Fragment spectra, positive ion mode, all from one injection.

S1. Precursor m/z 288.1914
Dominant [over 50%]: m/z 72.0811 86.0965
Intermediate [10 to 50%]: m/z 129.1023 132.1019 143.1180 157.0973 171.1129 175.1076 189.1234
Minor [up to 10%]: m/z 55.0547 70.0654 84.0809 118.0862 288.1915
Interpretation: C13H26N3O4+; most likely C13H25N3O4 as [M+H]+. No structure assigned. Likely class: Polypeptides. Retention 2.1 min.
Possible structures for C13H25N3O4 [M+H]+ (probability): Val-Gly-Ile, CCC(C)C(NC(=O)CNC(=O)C(N)C(C)C)C(=O)O: 0.36; Val-Gly-Leu, CC(C)CC(NC(=O)CNC(=O)C(N)C(C)C)C(=O)O: 0.09; none of these: 0.55

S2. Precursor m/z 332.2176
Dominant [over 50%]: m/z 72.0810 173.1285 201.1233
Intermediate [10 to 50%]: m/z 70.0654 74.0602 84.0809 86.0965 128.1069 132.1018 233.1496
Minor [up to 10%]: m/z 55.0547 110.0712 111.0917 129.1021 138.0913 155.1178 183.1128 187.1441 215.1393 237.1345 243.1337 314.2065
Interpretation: C15H30N3O5+; most likely C15H29N3O5 as [M+H]+. No structure assigned. Likely class: Polypeptides. Retention 2.3 min.
Possible structures for C15H29N3O5 [M+H]+ (probability): Val-Thr-Leu, CC(C)CC(NC(=O)C(NC(=O)C(N)C(C)C)C(C)O)C(=O)O: 0.13; Val-Thr-Ile, CCC(C)C(NC(=O)C(NC(=O)C(N)C(C)C)C(C)O)C(=O)O: 0.05; none of these: 0.82

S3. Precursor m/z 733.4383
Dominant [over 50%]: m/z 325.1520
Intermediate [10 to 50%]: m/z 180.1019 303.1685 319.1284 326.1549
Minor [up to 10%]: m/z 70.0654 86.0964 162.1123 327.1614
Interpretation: Not annotated. Retention 4.6 min.

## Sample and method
Source: Homo sapiens
Mass spectrometer: Q Exactive
Preparation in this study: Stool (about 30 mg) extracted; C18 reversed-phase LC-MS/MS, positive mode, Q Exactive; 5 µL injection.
Material: feces
Clinical group: inflammatory bowel disease
Method: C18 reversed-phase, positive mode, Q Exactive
Data set: SEED - Hyperbaric
